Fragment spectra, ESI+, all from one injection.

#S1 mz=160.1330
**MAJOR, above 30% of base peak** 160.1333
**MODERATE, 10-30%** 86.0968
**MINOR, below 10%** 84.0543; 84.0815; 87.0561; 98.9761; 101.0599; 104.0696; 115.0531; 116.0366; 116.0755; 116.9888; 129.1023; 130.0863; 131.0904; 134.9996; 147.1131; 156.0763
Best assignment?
Ion formula C8H18NO2+; adduct and structure open. Estimated probability 0.98. Retention 24 s.
Peak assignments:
84.0815 C5H10N+
86.0968 C5H12N+
101.0599 C5H9O2+
104.0696 C4H10NO2+
130.0863 C6H12NO2+
160.1333 C8H18NO2+ precursor

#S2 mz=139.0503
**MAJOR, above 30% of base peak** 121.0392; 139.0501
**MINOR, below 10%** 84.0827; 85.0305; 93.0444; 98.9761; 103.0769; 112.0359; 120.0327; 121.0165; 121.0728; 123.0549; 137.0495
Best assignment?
Ion C6H7N2O2+, likely [M+H]+ of C6H6N2O2; structure open. Estimated probability 0.92. Retention 27 s.
Peak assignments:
93.0444 C5H5N2+
121.0392 C6H5N2O+
139.0501 C6H7N2O2+ precursor
Possible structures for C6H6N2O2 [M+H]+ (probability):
0.29 2-aminonicotinic acid, Nc1ncccc1C(=O)O
0.09 Urocanic acid, O=C(O)C=Cc1cnc[nH]1
0.05 4-aminonicotinic acid, Nc1ccncc1C(=O)O
0.57 other

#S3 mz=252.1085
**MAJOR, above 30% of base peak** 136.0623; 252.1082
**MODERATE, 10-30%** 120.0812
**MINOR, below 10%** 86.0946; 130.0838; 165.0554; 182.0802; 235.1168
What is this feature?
Ion C10H14N5O3+, likely [M+H]+ of C10H13N5O3; structure open. Estimated probability 0.96. Retention 62 s.
Peak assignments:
120.0812 C8H10N+
136.0623 C5H6N5+
252.1082 C10H14N5O3+ precursor
Possible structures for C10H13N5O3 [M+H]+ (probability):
0.30 cordycepin, Nc1ncnc2c1ncn2C1OC(CO)CC1O
0.06 Deoxyadenosine, Nc1ncnc2c1ncn2C1CC(O)C(CO)O1
0.04 5'-deoxyadenosine, CC1OC(n2cnc3c(N)ncnc32)C(O)C1O
0.60 other

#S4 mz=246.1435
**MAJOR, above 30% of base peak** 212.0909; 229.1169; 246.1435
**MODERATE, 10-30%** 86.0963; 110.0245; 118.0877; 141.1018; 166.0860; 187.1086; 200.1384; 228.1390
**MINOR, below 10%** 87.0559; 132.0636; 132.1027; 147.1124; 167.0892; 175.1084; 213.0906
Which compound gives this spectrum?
Ion C10H20N3O4+, likely [M+H]+ of C10H19N3O4; structure open. Estimated probability 0.96. Retention 71 s.
Peak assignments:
86.0963 C5H12N+
87.0559 C3H7N2O+
141.1018 C7H13N2O+
147.1124 C6H15N2O2+
166.0860 C9H12NO2+
175.1084 C7H15N2O3+
200.1384 C9H18N3O2+
229.1169 C10H17N2O4+
246.1435 C10H20N3O4+ precursor
Possible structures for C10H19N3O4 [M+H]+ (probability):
0.11 Asparaginyl-Isoleucine, CCC(C)C(NC(=O)C(N)CC(N)=O)C(=O)O
0.04 Asn-Leu, CC(C)CC(NC(=O)C(N)CC(N)=O)C(=O)O
0.85 other

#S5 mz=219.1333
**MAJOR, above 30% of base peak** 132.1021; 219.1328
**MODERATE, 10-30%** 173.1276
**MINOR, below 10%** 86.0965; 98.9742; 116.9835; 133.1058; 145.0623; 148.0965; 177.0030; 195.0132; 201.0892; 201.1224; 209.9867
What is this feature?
Ion C9H19N2O4+, likely [M+H]+ of C9H18N2O4; structure open. Estimated probability 0.97. Retention 74 s.
Peak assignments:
86.0965 C5H12N+
132.1021 C6H14NO2+
148.0965 C6H14NO3+
173.1276 C8H17N2O2+
201.1224 C9H17N2O3+
219.1328 C9H19N2O4+ precursor
Possible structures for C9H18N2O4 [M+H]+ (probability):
0.34 Serylleucine, CC(C)CC(NC(=O)C(N)CO)C(=O)O
0.09 Ser-Ile, CCC(C)C(NC(=O)C(N)CO)C(=O)O
0.57 other

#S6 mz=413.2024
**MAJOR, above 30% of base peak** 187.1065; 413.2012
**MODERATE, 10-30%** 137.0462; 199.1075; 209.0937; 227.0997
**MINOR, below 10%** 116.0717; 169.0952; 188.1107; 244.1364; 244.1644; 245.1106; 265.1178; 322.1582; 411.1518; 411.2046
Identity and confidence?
Ion C18H29N4O7+, likely [M+H]+ of C18H28N4O7; structure open. Estimated probability 0.91. Retention 93 s.
Peak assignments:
137.0462 C5H5N4O+
187.1065 C8H15N2O3+
199.1075 C9H15N2O3+
209.0937 C13H11N3+•
244.1644 C11H22N3O3+
265.1178 C13H17N2O4+
413.2012 C18H29N4O7+ precursor
Possible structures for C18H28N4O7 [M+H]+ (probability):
0.20 CC(NC(=O)C1CCCN1C(=O)C(CCC(=O)O)NC(=O)C1CCCN1)C(=O)O (in silico)
0.80 other

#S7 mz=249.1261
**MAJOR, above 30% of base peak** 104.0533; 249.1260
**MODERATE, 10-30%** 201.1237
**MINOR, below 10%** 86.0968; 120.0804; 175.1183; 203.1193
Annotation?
[M+H]+ of C10H20N2O3S. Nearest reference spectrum met-val, CSCCC(N)C(=O)NC(C(=O)O)C(C)C; the fit is partial, so an isomer is as likely. Retention 104 s.
Peak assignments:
86.0968 C5H12N+
104.0533 C4H10NS+
120.0804 C8H10N+
201.1237 C9H17N2O3+
249.1260 C10H21N2O3S+ precursor

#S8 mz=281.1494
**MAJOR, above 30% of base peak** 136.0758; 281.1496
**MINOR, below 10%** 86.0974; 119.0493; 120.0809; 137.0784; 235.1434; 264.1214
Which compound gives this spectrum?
Ion C14H21N2O4+, likely [M+H]+ of C14H20N2O4; structure open. Class: Carboxylic acids and derivatives. Estimated probability 0.98. Retention 104 s.
Peak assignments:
119.0493 C8H7O+
120.0809 C8H10N+
136.0758 C8H10NO+
235.1434 C13H19N2O2+
264.1214 C14H18NO4+
281.1496 C14H21N2O4+ precursor
Possible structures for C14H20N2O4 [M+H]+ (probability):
0.31 Tyrosyl-Valine, CC(C)C(NC(=O)C(N)Cc1ccc(O)cc1)C(=O)O
0.69 other

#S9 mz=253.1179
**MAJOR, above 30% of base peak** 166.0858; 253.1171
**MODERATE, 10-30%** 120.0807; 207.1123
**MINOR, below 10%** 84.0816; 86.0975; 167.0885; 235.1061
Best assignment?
Level 3: C12H16N2O4 | [M+H]+ | Ser-phe or isomer | NC(CO)C(=O)NC(Cc1ccccc1)C(=O)O. Retention 106 s.
Peak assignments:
120.0807 C8H10N+
166.0858 C9H12NO2+
207.1123 C11H15N2O2+
235.1061 C12H15N2O3+
253.1171 C12H17N2O4+ precursor

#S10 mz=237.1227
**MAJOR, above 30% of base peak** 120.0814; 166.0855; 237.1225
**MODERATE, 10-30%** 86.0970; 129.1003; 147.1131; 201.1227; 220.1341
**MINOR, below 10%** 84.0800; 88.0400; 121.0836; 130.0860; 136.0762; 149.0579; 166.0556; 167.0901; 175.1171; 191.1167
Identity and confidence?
Ion formula C12H17N2O3+; adduct and structure open. Class: Carboxylic acids and derivatives. Estimated probability 1.00. Retention 114 s.
Peak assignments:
84.0800 C5H10N+
86.0970 C5H12N+
88.0400 C3H6NO2+
120.0814 C8H10N+
130.0860 C6H12NO2+
136.0762 C8H10NO+
166.0855 C9H12NO2+
191.1167 C11H15N2O+
237.1225 C12H17N2O3+ precursor

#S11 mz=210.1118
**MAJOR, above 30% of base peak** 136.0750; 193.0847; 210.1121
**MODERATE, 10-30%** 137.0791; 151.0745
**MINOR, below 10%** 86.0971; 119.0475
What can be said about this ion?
Neutral formula C11H15NO3 ([M+H]+); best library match Tyrosine ethyl ester, SMILES CCOC(=O)C(N)Cc1ccc(O)cc1. Retention 126 s.
Peak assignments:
136.0750 C8H10NO+ tyrosine immonium
151.0745 C9H11O2+
193.0847 C11H13O3+
210.1121 C11H16NO3+ precursor

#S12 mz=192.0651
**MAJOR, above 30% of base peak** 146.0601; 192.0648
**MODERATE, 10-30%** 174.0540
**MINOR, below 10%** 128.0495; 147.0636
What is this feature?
Ion formula C10H10NO3+; adduct and structure open. Class: Indoles and derivatives. Estimated probability 1.00. Retention 150 s.
Peak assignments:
128.0495 C9H6N+
146.0601 C9H8NO+
174.0540 C10H8NO2+
192.0648 C10H10NO3+ precursor

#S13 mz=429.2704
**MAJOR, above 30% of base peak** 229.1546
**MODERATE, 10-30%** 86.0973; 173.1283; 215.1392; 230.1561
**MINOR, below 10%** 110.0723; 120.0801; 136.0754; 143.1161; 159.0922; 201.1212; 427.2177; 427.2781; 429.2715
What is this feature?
Ion C20H37N4O6+, likely [M+H]+ of C20H36N4O6; structure open. Estimated probability 0.93. Retention 155 s.
Peak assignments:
120.0801 C8H10N+
136.0754 C8H10NO+
159.0922 C10H11N2+
173.1283 C8H17N2O2+
215.1392 C10H19N2O3+
229.1546 C11H21N2O3+
429.2715 C20H37N4O6+ precursor

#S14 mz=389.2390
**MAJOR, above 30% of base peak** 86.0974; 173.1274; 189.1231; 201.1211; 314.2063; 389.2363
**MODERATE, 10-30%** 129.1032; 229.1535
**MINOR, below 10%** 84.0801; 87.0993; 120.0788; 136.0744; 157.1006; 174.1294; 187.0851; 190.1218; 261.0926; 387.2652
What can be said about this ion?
Ion C17H33N4O6+, likely [M+H]+ of C17H32N4O6; structure open. Class: Polypeptides. Estimated probability 0.91. Retention 155 s.
Peak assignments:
84.0801 C5H10N+
157.1006 C12H13+
173.1274 C8H17N2O2+
189.1231 C8H17N2O3+
190.1218 C12H16NO+
229.1535 C11H21N2O3+
314.2063 C15H28N3O4+
389.2363 C17H33N4O6+ precursor
Possible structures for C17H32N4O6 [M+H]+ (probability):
0.12 CC(C)CC(NC(=O)C(N)CO)C(=O)NC(CC(C)C)C(=O)NCC(=O)O (in silico)
0.03 CCC(C)C(NC(=O)C(N)CO)C(=O)NC(CC(C)C)C(=O)NCC(=O)O (in silico)
0.85 other

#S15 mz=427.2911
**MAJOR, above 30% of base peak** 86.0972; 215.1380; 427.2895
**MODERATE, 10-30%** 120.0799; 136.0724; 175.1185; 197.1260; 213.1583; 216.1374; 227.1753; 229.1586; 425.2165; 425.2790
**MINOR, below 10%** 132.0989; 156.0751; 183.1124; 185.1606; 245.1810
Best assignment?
Ion C21H39N4O5+, likely [M+H]+ of C21H38N4O5; structure open. Class: Polypeptides. Estimated probability 0.93. Retention 167 s.
Peak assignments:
86.0972 C5H12N+
120.0799 C8H10N+
175.1185 C6H15N4O2+
183.1124 C9H15N2O2+
213.1583 C11H21N2O2+
215.1380 C10H19N2O3+
216.1374 C14H18NO+
227.1753 C12H23N2O2+
229.1586 C16H21O+
427.2895 C21H39N4O5+ precursor

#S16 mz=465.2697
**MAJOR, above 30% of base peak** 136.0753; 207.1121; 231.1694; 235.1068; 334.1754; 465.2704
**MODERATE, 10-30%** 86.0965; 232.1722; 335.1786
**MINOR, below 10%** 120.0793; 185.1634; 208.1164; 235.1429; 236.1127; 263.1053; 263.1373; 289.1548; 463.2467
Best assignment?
Ion C23H37N4O6+, likely [M+H]+ of C23H36N4O6; structure open. Estimated probability 0.99. Retention 171 s.
Peak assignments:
86.0965 C5H12N+
136.0753 C8H10NO+
185.1634 C10H21N2O+
207.1121 C11H15N2O2+
231.1694 C11H23N2O3+
235.1068 C12H15N2O3+
235.1429 C13H19N2O2+
263.1373 C14H19N2O3+
289.1548 C16H21N2O3+
334.1754 C17H24N3O4+
465.2704 C23H37N4O6+ precursor

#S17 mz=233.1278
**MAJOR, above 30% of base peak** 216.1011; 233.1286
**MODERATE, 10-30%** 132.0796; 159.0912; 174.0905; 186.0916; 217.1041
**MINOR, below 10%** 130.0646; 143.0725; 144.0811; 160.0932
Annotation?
Tentative: Tryptophan ethyl ester (C13H16N2O2, [M+H]+), CCOC(=O)C(N)Cc1c[nH]c2ccccc12, or a close isomer. Class: Organic acids and derivatives / Carboxylic acids and derivatives. Retention 175 s.
Peak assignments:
130.0646 C9H8N+
132.0796 C9H10N+
144.0811 C10H10N+
159.0912 C10H11N2+
174.0905 C11H12NO+
216.1011 C13H14NO2+
233.1286 C13H17N2O2+ precursor

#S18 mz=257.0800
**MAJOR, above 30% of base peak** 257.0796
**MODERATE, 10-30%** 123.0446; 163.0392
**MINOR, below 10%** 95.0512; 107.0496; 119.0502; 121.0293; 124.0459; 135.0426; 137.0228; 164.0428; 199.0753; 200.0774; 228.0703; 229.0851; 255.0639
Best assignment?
Level 3: C15H12O4 | [M+H]+ | Dihydrodaidzein or isomer | O=C1c2ccc(O)cc2OCC1c1ccc(O)cc1. Retention 224 s.
Peak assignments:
107.0496 C7H7O+
123.0446 C7H7O2+
137.0228 C7H5O3+
163.0392 C9H7O3+
199.0753 C13H11O2+
229.0851 C14H13O3+
257.0796 C15H13O4+ precursor

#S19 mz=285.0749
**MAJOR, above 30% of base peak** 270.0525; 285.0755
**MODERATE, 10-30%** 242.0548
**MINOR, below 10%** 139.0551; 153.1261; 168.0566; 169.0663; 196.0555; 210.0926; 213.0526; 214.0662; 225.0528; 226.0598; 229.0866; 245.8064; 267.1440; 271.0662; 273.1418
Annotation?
Ion formula C16H13O5+; adduct and structure open. Estimated probability 1.00. Retention 234 s.
Peak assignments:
168.0566 C12H8O+•
229.0866 C14H13O3+
270.0525 C15H10O5+•
285.0755 C16H13O5+ precursor
Possible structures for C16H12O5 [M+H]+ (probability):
0.07 Glycitein, COc1cc2c(=O)c(-c3ccc(O)cc3)coc2cc1O
0.05 biochanin A, COc1ccc(-c2coc3cc(O)cc(O)c3c2=O)cc1
0.88 other

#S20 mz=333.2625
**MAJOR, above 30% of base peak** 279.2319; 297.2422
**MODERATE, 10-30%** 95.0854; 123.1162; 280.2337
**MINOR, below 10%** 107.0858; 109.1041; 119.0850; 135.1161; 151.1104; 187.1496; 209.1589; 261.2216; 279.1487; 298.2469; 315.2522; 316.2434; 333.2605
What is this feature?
Ion C18H37O5+, likely [M+H]+ of C18H36O5; structure open. Estimated probability 0.95. Retention 293 s.
Peak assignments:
95.0854 C7H11+
107.0858 C8H11+
119.0850 C9H11+
123.1162 C9H15+
135.1161 C10H15+
261.2216 C18H29O+
279.2319 C18H31O2+
297.2422 C18H33O3+
315.2522 C18H35O4+
333.2605 C18H37O5+ precursor

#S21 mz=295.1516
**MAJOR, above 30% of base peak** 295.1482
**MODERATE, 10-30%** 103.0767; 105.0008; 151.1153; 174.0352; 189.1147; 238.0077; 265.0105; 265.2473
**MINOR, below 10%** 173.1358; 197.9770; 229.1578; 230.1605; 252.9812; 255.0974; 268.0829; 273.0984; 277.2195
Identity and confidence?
No annotation. Retention 301 s.

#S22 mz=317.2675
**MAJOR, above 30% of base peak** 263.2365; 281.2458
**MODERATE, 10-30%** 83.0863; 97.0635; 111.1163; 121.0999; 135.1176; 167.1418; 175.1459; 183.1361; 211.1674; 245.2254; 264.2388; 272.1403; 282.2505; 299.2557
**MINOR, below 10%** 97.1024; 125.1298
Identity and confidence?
Ion formula C18H37O4+; adduct and structure open. Estimated probability 0.99. Retention 357 s.
Peak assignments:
83.0863 C6H11+
111.1163 C8H15+
167.1418 C11H19O+
245.2254 C18H29+
263.2365 C18H31O+
281.2458 C18H33O2+
299.2557 C18H35O3+
Possible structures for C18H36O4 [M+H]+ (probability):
0.07 9,10-Dihydroxystearic acid, CCCCCCCCC(O)C(O)CCCCCCCC(=O)O
0.07 4,9-dihydroxyoctadecanoic acid, CCCCCCCCCC(O)CCCCC(O)CCC(=O)O
0.06 8,11-dihydroxyoctadecanoic acid, CCCCCCCC(O)CCC(O)CCCCCCC(=O)O
0.04 9,12-dihydroxy stearic acid, CCCCCCC(O)CCC(O)CCCCCCCC(=O)O
0.04 4,14-dihydroxy-octadecanoic acid, CCCCC(O)CCCCCCCCCC(O)CCC(=O)O
0.72 other

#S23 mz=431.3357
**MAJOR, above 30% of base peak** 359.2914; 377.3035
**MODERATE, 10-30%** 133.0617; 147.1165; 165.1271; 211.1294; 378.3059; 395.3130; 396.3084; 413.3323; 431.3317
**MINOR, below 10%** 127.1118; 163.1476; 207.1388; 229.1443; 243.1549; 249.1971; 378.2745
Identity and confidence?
Ion formula C24H47O6+; adduct and structure open. Estimated probability 0.94. Retention 366 s.
Peak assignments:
127.1118 C8H15O+
147.1165 C11H15+
163.1476 C12H19+
165.1271 C11H17O+
207.1388 C13H19O2+
229.1443 C12H21O4+
377.3035 C24H41O3+
395.3130 C24H43O4+
431.3317 C24H47O6+ precursor

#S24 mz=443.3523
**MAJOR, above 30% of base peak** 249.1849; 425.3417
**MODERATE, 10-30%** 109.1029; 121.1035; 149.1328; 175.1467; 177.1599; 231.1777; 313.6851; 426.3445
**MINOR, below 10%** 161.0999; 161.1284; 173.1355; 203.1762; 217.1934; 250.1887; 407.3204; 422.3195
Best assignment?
Ion formula C29H47O3+; adduct and structure open. Estimated probability 0.95. Retention 454 s.
Peak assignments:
149.1328 C11H17+
217.1934 C16H25+
249.1849 C16H25O2+
425.3417 C29H45O2+
Possible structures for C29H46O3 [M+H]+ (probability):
0.14 4beta-methylzymosterol-4alpha-carboxylate, CC(C)=CCCC(C)C1CCC2C3=C(CCC21C)C1(C)CCC(O)C(C)(C(=O)O)C1CC3
0.86 other

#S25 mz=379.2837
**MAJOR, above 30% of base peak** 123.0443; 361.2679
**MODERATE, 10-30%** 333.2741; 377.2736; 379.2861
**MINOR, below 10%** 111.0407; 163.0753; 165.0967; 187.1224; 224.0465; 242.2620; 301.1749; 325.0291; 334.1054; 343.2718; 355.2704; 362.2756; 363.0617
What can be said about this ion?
Ion formula C23H39O4+; adduct and structure open. Estimated probability 0.98. Retention 507 s.
Peak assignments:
123.0443 C7H7O2+
163.0753 C10H11O2+
379.2861 C23H39O4+ precursor

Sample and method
Source: Mus musculus
Acquired on: maXis
Preparation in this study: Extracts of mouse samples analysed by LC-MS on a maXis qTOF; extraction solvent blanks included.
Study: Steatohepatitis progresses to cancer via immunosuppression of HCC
